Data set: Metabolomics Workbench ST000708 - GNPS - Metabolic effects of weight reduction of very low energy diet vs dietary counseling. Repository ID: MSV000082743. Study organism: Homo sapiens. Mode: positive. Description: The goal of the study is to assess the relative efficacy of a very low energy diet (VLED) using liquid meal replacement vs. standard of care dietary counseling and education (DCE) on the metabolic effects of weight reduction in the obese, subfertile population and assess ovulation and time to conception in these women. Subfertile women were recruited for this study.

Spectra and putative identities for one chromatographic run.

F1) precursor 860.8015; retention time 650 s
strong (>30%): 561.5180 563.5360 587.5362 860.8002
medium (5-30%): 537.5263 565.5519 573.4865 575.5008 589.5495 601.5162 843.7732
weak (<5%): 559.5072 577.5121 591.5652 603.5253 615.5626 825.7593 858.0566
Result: Ion C55H106NO5+, likely [M+NH4]+ of C55H102O5; structure open. Likely class: Glycerolipids.
Assigned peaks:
860.8002 = precursor
843.7732 = C55H103O5+ (NH3 lost)
587.5362 = C39H71O3+
575.5008 = C37H67O4+
565.5519 = C37H73O3+
563.5360 = C37H71O3+

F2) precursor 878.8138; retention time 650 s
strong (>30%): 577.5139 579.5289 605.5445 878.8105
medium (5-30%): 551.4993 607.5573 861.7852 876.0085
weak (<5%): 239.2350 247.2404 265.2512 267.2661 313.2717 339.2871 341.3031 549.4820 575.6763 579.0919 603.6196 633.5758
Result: Lipid: TG 52:1 (C55H104O6, [M+NH4]+). Sum composition; the individual chains are not resolved.
Assigned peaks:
878.8105 = precursor
861.7852 = C55H105O6+ (NH3 lost)
551.4993 = C35H67O4+
265.2512 = C18H33O+

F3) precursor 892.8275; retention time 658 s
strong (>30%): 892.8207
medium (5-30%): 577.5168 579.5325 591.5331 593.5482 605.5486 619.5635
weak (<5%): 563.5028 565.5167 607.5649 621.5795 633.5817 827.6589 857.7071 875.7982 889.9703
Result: Level 3: TG 53:1 | C56H106O6 | [M+NH4]+. Sum composition; the individual chains are not resolved.
Assigned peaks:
892.8207 = precursor
619.5635 = C40H75O4+
607.5649 = C39H75O4+
605.5486 = C39H73O4+
593.5482 = C38H73O4+
591.5331 = C38H71O4+
579.5325 = C37H71O4+
577.5168 = C37H69O4+
563.5028 = C36H67O4+

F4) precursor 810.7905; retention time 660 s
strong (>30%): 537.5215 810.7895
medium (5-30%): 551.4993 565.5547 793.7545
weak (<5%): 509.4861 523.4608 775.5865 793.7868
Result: Tentative composition C51H104NO5+.
Assigned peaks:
810.7895 = precursor
565.5547 = C37H73O3+
537.5215 = C35H69O3+

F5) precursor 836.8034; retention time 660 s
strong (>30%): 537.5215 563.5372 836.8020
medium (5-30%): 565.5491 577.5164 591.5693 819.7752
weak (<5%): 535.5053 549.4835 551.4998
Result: Tentative composition C53H106NO5+.
Assigned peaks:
836.8020 = precursor
819.7752 = C53H103O5+ (NH3 lost)
591.5693 = C39H75O3+
563.5372 = C37H71O3+
537.5215 = C35H69O3+

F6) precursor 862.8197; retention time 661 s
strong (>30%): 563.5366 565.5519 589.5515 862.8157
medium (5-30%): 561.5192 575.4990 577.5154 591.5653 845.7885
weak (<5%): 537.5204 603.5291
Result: Lipid TG O-52:2 (C55H104O5, [M+NH4]+), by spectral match. Only the total of carbons and double bonds is known.
Assigned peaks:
862.8157 = precursor
589.5515 = C39H73O3+
577.5154 = C37H69O4+
563.5366 = C37H71O3+

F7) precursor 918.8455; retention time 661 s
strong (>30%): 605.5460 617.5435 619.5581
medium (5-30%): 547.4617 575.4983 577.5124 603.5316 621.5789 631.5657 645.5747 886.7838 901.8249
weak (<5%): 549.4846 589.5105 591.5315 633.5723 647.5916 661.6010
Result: Lipid: TG 55:2 (C58H108O6, [M+NH4]+).
Assigned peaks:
631.5657 = C41H75O4+
621.5789 = C40H77O4+
605.5460 = C39H73O4+
603.5316 = C39H71O4+

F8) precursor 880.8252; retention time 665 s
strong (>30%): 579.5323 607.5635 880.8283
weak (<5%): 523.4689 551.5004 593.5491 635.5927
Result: Lipid: TG 52:0 (C55H106O6, [M+NH4]+). Sum composition; the individual chains are not resolved.
Assigned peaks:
880.8283 = precursor
607.5635 = C39H75O4+
579.5323 = C37H71O4+
551.5004 = C35H67O4+

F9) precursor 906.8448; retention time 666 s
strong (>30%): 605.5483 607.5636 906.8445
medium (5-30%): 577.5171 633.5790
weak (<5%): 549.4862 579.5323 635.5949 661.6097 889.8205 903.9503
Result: Level 3: TG 54:1 | C57H108O6 | [M+NH4]+.
Assigned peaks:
906.8445 = precursor
633.5790 = C41H77O4+
607.5636 = C39H75O4+
605.5483 = C39H73O4+
579.5323 = C37H71O4+
577.5171 = C37H69O4+

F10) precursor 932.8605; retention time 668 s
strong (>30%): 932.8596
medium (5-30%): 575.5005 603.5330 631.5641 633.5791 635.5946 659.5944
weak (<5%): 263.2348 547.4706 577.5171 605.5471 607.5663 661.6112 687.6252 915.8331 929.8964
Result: Level 3: TG 56:2 | C59H110O6 | [M+NH4]+.
Assigned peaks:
932.8596 = precursor
915.8331 = C59H111O6+ (NH3 lost)
687.6252 = C45H83O4+
661.6112 = C43H81O4+
659.5944 = C43H79O4+
635.5946 = C41H79O4+
633.5791 = C41H77O4+
631.5641 = C41H75O4+
605.5471 = C39H73O4+
603.5330 = C39H71O4+
577.5171 = C37H69O4+
575.5005 = C37H67O4+
547.4706 = C35H63O4+

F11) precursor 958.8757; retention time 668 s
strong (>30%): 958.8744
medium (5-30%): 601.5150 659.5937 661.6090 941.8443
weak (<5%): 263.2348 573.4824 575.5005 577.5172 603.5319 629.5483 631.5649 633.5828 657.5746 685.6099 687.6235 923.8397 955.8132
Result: Lipid: TG 58:3 (C61H112O6, [M+NH4]+).
Assigned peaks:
958.8744 = precursor
687.6235 = C45H83O4+
685.6099 = C45H81O4+
661.6090 = C43H81O4+
659.5937 = C43H79O4+
631.5649 = C41H75O4+
629.5483 = C41H73O4+
603.5319 = C39H71O4+
601.5150 = C39H69O4+
577.5172 = C37H69O4+
575.5005 = C37H67O4+

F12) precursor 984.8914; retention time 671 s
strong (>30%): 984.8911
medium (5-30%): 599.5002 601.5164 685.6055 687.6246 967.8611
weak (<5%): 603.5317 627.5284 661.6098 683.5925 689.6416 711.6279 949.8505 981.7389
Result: triacylglycerol; TG 60:4; C63H114O6; [M+NH4]+. Only the total of carbons and double bonds is known.
Assigned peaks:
984.8911 = precursor
967.8611 = C63H115O6+ (NH3 lost)
949.8505 = C63H113O5+ (H2O + NH3 lost)
711.6279 = C47H83O4+
689.6416 = C45H85O4+
687.6246 = C45H83O4+
683.5925 = C45H79O4+
661.6098 = C43H81O4+
601.5164 = C39H69O4+
599.5002 = C39H67O4+

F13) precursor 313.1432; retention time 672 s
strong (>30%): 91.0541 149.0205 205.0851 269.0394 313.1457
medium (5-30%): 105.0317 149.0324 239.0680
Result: Not annotated.

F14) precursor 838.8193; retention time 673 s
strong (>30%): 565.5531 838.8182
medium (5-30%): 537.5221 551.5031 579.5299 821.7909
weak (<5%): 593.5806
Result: Tentative composition C53H108NO5+.
Assigned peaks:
838.8182 = precursor
821.7909 = C53H105O5+ (NH3 lost)
565.5531 = C37H73O3+
537.5221 = C35H69O3+

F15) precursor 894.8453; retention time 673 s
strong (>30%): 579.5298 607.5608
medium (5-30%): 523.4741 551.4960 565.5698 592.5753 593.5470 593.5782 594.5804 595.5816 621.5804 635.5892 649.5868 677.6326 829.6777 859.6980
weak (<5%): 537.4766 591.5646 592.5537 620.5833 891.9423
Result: Lipid: TG 53:0 (C56H108O6, [M+NH4]+). Sum composition; the individual chains are not resolved.
Assigned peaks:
621.5804 = C40H77O4+
594.5804 = C38H76NO3+
593.5470 = C38H73O4+

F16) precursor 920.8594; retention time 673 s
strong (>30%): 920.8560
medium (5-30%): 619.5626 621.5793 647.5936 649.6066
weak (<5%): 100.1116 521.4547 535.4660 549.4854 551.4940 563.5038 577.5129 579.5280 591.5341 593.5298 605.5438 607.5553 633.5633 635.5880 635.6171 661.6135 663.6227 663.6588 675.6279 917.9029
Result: Lipid: TG 55:1 (C58H110O6, [M+NH4]+).
Assigned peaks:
920.8560 = precursor
675.6279 = C44H83O4+
661.6135 = C43H81O4+
647.5936 = C42H79O4+
621.5793 = C40H77O4+
619.5626 = C40H75O4+
591.5341 = C38H71O4+
563.5038 = C36H67O4+
549.4854 = C35H65O4+
521.4547 = C33H61O4+
100.1116 = C6H14N+

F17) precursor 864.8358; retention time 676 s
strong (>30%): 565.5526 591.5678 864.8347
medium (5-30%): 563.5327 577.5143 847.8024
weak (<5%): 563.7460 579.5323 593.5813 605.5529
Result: Tentative composition C55H110NO5+.
Assigned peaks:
864.8347 = precursor
591.5678 = C39H75O3+
565.5526 = C37H73O3+

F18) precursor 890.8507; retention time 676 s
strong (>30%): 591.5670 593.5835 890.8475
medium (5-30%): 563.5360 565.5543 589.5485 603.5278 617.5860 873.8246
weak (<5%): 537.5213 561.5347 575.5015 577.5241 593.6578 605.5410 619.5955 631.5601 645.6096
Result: Tentative composition C57H112NO5+.
Assigned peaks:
890.8475 = precursor
873.8246 = C57H109O5+ (NH3 lost)
617.5860 = C41H77O3+
593.5835 = C39H77O3+
591.5670 = C39H75O3+
565.5543 = C37H73O3+
563.5360 = C37H71O3+

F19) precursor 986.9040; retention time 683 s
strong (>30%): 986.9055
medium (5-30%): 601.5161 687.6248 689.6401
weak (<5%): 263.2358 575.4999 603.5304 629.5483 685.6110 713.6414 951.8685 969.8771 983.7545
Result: Level 3: TG 60:3 | C63H116O6 | [M+NH4]+.
Assigned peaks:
986.9055 = precursor
969.8771 = C63H117O6+ (NH3 lost)
689.6401 = C45H85O4+
687.6248 = C45H83O4+
685.6110 = C45H81O4+
603.5304 = C39H71O4+
601.5161 = C39H69O4+

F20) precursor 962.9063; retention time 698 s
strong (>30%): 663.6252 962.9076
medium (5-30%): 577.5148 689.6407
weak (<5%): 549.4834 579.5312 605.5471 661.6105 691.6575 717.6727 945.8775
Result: triacylglycerol; TG 58:1; C61H116O6; [M+NH4]+. Only the total of carbons and double bonds is known.
Assigned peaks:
962.9076 = precursor
691.6575 = C45H87O4+
689.6407 = C45H85O4+
663.6252 = C43H83O4+
661.6105 = C43H81O4+
605.5471 = C39H73O4+
577.5148 = C37H69O4+

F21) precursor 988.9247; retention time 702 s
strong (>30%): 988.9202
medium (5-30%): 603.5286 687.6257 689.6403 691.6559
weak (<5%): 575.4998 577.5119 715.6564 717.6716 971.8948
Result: Lipid: TG 60:2 (C63H118O6, [M+NH4]+).
Assigned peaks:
988.9202 = precursor
971.8948 = C63H119O6+ (NH3 lost)
717.6716 = C47H89O4+
715.6564 = C47H87O4+
691.6559 = C45H87O4+
689.6403 = C45H85O4+
687.6257 = C45H83O4+
575.4998 = C37H67O4+

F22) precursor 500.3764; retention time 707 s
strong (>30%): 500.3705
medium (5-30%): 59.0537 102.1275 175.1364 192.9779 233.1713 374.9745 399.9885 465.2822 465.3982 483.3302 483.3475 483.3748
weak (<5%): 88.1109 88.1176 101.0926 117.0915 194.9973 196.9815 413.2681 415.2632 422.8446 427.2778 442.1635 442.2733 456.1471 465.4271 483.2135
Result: No annotation.

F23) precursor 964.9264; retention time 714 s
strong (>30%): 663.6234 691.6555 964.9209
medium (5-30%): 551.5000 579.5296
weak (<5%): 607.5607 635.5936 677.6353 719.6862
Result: triacylglycerol; TG 58:0; C61H118O6; [M+NH4]+. Only the total of carbons and double bonds is known.
Assigned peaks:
964.9209 = precursor
691.6555 = C45H87O4+
663.6234 = C43H83O4+
551.5000 = C35H67O4+

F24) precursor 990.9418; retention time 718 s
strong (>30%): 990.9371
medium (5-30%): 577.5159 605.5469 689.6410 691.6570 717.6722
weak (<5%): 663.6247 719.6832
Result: Lipid: TG 60:1 (C63H120O6, [M+NH4]+). Only the total of carbons and double bonds is known.
Assigned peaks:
990.9371 = precursor
717.6722 = C47H89O4+
691.6570 = C45H87O4+
689.6410 = C45H85O4+
605.5469 = C39H73O4+
577.5159 = C37H69O4+
